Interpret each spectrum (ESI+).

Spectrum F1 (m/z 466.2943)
1) 75.025=5
2) 109.101=5 = C8H13+
3) 135.118=11 = C10H15+
4) 137.132=5 = C10H17+
5) 169.105=8
6) 294.279=7 = C19H36NO+
7) 295.290=5
8) 311.258=30 = C19H35O3+
9) 312.262=5
10) 321.256=8 = C17H38O3P+
11) 325.275=100 = C20H37O3+
12) 326.280=25
13) 339.267=7 = C17H40O4P+
14) 397.320=9
15) 409.310=5
16) 427.323=18
17) 428.337=13
18) 430.312=41
19) 431.314=13
20) 445.329=8
21) 446.351=25
22) 447.351=8
23) 448.319=21
24) 463.262=8
25) 463.345=18
26) 464.350=28
27) 464.414=6
28) 466.294=79 = precursor
Fragments are those of a lysophosphatidylethanolamine. Mass fits LPE 17:1, C22H44NO7P, as [M+H]+. Observed at 7.0 min.

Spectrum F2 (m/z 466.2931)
1) 75.025=5
2) 76.074=6
3) 95.082=5
4) 129.104=5
5) 135.117=4 = C10H15+
6) 139.114=4
7) 159.118=4 = C12H15+
8) 311.262=22
9) 325.275=100 = C20H37O3+
10) 326.278=21
11) 327.282=6
12) 339.273=4
13) 427.324=10
14) 428.338=9
15) 430.316=33
16) 431.317=9
17) 432.320=5
18) 445.333=7
19) 446.305=5
20) 446.345=18
21) 447.357=7
22) 448.327=13
23) 449.321=8
24) 463.343=14
25) 464.359=30
26) 466.294=61 = precursor
LPE 17:1, C22H44NO7P, [M+H]+; lysophosphatidylethanolamine by its class-specific fragments. Observed at 7.1 min.

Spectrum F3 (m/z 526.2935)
1) 385.276=100 = C25H37O3+
2) 386.279=24
3) 524.276=6
4) 526.294=27 = precursor
[M+H]+ of LPE 22:6, C27H44NO7P (rule-based lipid annotation). The chain is known only by its carbons and double bonds. Observed at 7.1 min.

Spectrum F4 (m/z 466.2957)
1) 321.263=5
2) 325.275=100 = C20H37O3+
3) 326.279=21
4) 339.273=5
5) 427.323=4
6) 428.336=6
7) 430.316=24
8) 431.322=8
9) 445.336=6
10) 446.345=6
11) 448.327=11
12) 449.334=5
13) 463.345=6
14) 464.359=20
15) 466.297=25 = precursor
lysophosphatidylethanolamine; LPE 17:1; C22H44NO7P; [M+H]+. Observed at 7.1 min.

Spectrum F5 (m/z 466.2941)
1) 83.084=4
2) 325.275=100 = C20H37O3+
3) 326.278=16
4) 430.315=14
5) 446.356=6
6) 448.327=7
7) 463.342=5
8) 464.362=10
9) 466.292=14 = precursor
Fragments are those of a lysophosphatidylethanolamine. Mass fits LPE 17:1, C22H44NO7P, as [M+H]+. Double-bond position and branching are not determined. Observed at 7.1 min.

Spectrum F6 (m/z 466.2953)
1) 294.278=5 = C19H36NO+
2) 325.276=100 = C20H37O3+
3) 326.279=20
4) 430.317=6
5) 448.325=5
6) 463.344=5
7) 464.355=6
8) 466.293=17 = precursor
[M+H]+ of LPE 17:1, C22H44NO7P (rule-based lipid annotation). Observed at 7.1 min.

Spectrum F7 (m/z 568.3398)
1) 125.000=5 = C2H6O4P+
2) 184.075=100
3) 185.076=5
4) 385.277=5
5) 566.322=12
6) 568.340=45 = precursor
Ion formula C30H51NO7P+; adduct and structure open. Class: Glycerophospholipids. Estimated probability 0.99. Observed at 7.2 min.

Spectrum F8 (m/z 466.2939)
1) 325.275=100 = C20H37O3+
2) 326.280=19
3) 428.335=4
4) 446.343=5
5) 463.313=4
6) 463.357=6
7) 464.354=11
8) 466.293=16 = precursor
Lipid: LPE 17:1 (C22H44NO7P, [M+H]+). Double-bond position and branching are not determined. Observed at 7.2 min.

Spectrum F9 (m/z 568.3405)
1) 86.096=4 = C5H12N+
2) 104.107=19 = C5H14NO+
3) 125.001=9 = C2H6O4P+
4) 184.074=100 = C5H15NO4P+
5) 185.078=6
6) 385.275=5
7) 507.245=7
8) 550.328=5 = C30H49NO6P+
9) 566.321=16
10) 568.341=90 = precursor
Fragments are those of a lysophosphatidylcholine. Mass fits LPC 22:6, C30H50NO7P, as [M+H]+. Observed at 7.3 min.

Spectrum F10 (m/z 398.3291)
1) 85.028=24 = C4H5O2+
2) 93.068=2
3) 97.100=3
4) 102.054=3 = C4H8NO2+
5) 115.087=7
6) 122.107=3
7) 133.104=4
8) 135.114=3
9) 137.133=2 = C10H17+
10) 143.093=3
11) 144.103=3 = C7H14NO2+
12) 159.078=2
13) 161.136=3
14) 175.118=2
15) 177.168=3
16) 219.214=2
17) 264.270=4 = C18H34N+
18) 294.277=4
19) 306.282=2 = C20H36NO+
20) 324.296=5
21) 339.251=5
22) 342.299=5 = C20H40NO3+
23) 379.327=2
24) 380.313=3
25) 385.244=2
26) 396.273=3
27) 396.316=12
28) 398.327=100 = precursor
Lipid: CAR 16:1 (C23H43NO4, [M+H]+). Observed at 7.3 min.

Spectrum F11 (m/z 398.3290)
1) 81.069=2 = C6H9+
2) 85.028=25 = C4H5O2+
3) 86.096=1 = C5H12N+
4) 95.085=2 = C7H11+
5) 97.101=2 = C7H13+
6) 102.054=2 = C4H8NO2+
7) 115.087=7
8) 116.070=2 = C5H10NO2+
9) 121.101=3 = C9H13+
10) 133.101=2 = C10H13+
11) 135.117=3 = C10H15+
12) 137.131=2
13) 144.102=4 = C7H14NO2+
14) 177.165=2 = C13H21+
15) 237.221=1 = C16H29O+
16) 252.270=1 = C17H34N+
17) 265.255=1 = C18H33O+
18) 294.278=2 = C19H36NO+
19) 296.301=2
20) 324.290=6 = C20H38NO2+
21) 339.257=2
22) 340.259=3
23) 342.305=4
24) 361.338=2
25) 379.331=2
26) 380.304=2
27) 396.308=5
28) 398.328=100 = precursor
Lipid: CAR 16:1 (C23H43NO4, [M+H]+). The chain is known only by its carbons and double bonds. Observed at 7.3 min.

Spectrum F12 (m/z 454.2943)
1) 311.258=5 = C19H35O3+
2) 313.276=100 = C19H37O3+
3) 314.279=18
4) 454.294=10 = precursor
[M+H]+ of LPE 16:0, C21H44NO7P (rule-based lipid annotation). Observed at 7.3 min.

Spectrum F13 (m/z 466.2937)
1) 86.095=5
2) 95.087=4 = C7H11+
3) 97.101=4 = C7H13+
4) 104.107=38 = C5H14NO+
5) 105.110=7
6) 124.999=12 = C2H6O4P+
7) 147.121=7
8) 164.042=5
9) 166.062=9 = C5H13NO3P+
10) 181.025=6
11) 184.074=28 = C5H15NO4P+
12) 216.064=6 = C5H15NO6P+
13) 240.098=4 = C8H19NO5P+
14) 294.281=17 = C19H36NO+
15) 325.275=100 = C20H37O3+
16) 326.275=15
17) 428.342=7
18) 446.350=10
19) 448.283=19 = C22H43NO6P+
20) 464.295=5
21) 464.361=7
22) 466.293=76 = precursor
Ion formula C22H45NO7P+; adduct and structure open. Class: Glycerophospholipids. Estimated probability 1.00. Observed at 7.3 min.

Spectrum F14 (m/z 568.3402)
1) 104.107=30 = C5H14NO+
2) 124.999=7 = C2H6O4P+
3) 184.075=89 = C5H15NO4P+
4) 185.080=4
5) 507.248=10
6) 566.321=18
7) 568.340=100 = precursor
[M+H]+ of LPC 22:6, C30H50NO7P (rule-based lipid annotation). Observed at 7.3 min.

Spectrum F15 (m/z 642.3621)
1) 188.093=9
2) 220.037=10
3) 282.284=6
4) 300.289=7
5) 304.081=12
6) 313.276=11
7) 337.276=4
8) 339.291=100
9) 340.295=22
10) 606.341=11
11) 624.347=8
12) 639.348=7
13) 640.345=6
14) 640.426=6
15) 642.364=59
No annotation. Observed at 7.3 min.

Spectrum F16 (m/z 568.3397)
1) 104.107=29 = C5H14NO+
2) 125.000=12 = C2H6O4P+
3) 184.075=93
4) 507.249=13
5) 566.323=21
6) 568.340=100 = precursor
Level 3: LPC 22:6 | C30H50NO7P | [M+H]+. Observed at 7.4 min.

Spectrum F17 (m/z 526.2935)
1) 104.107=6
2) 105.071=6 = C8H9+
3) 109.101=4 = C8H13+
4) 119.085=5 = C9H11+
5) 121.101=4 = C9H13+
6) 361.274=5 = C23H37O3+
7) 385.276=69 = C25H37O3+
8) 386.278=26
9) 387.289=100 = C25H39O3+
10) 388.296=25
11) 389.293=5
12) 508.286=9 = C27H43NO6P+
13) 523.344=7
14) 524.285=12
15) 524.367=5
16) 524.442=5
17) 526.293=67 = precursor
Lipid: LPE 22:6 (C27H44NO7P, [M+H]+). Observed at 7.4 min.

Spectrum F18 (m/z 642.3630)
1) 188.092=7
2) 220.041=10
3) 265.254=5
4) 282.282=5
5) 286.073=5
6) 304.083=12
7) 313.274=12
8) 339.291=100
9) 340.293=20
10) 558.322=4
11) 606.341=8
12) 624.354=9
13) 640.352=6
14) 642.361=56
Unknown. Observed at 7.4 min.

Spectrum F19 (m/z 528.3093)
1) 81.068=4
2) 95.084=5
3) 142.028=5
4) 145.101=5 = C11H13+
5) 146.030=5
6) 216.065=6
7) 356.298=5 = C24H38NO+
8) 385.274=42
9) 386.278=14
10) 387.292=100 = C25H39O3+
11) 388.294=27
12) 389.299=5
13) 510.295=6
14) 525.448=4
15) 526.298=22
16) 526.411=5
17) 528.310=61 = precursor
Lipid: LPE 22:5 (C27H46NO7P, [M+H]+). The chain is known only by its carbons and double bonds. Observed at 7.4 min.

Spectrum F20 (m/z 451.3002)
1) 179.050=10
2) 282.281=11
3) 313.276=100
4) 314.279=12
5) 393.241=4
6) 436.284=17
Unknown. Observed at 7.4 min.

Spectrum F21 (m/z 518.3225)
1) 86.096=4 = C5H12N+
2) 104.107=23 = C5H14NO+
3) 105.109=3
4) 146.983=10 = C2H5NaO4P+
5) 184.074=10
6) 313.275=12 = C19H37O3+
7) 459.250=49 = C21H41NaO7P+
8) 460.254=11
9) 515.316=8
10) 515.820=5
11) 516.323=2
12) 518.323=100 = precursor
Level 3: C24H50NO7P | [M+Na]+ | LPC 16:0 or isomer. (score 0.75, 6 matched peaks). Observed at 7.5 min.

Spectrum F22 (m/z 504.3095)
1) 93.068=4
2) 104.107=30 = C5H14NO+
3) 107.085=6 = C8H11+
4) 121.101=4 = C9H13+
5) 125.001=8 = C2H6O4P+
6) 161.128=4
7) 163.153=4
8) 184.074=23 = C5H15NO4P+
9) 203.177=6
10) 216.063=4 = C5H15NO6P+
11) 330.279=4 = C22H36NO+
12) 361.276=100 = C23H37O3+
13) 362.277=19
14) 363.291=96 = C23H39O3+
15) 364.290=13
16) 486.300=6 = C25H45NO6P+
17) 502.296=24
18) 504.308=53 = precursor
Ion formula C25H47NO7P+; adduct and structure open. Class: Glycerophospholipids. Estimated probability 0.99. Observed at 7.5 min.

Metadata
Organism or sample type: Mus musculus
MS platform: maXis
Sample metadata: antibiotics: none; treatment: high-fat diet; health: NASH, obesity, CD8KO; genotype: Cd8a knockout; extract: ethanol-water (9:1); strain: C57Bl/6; time: 6 months; material: feces; method: reverse phase C18, ESI positive, maXis Impact HD
Study: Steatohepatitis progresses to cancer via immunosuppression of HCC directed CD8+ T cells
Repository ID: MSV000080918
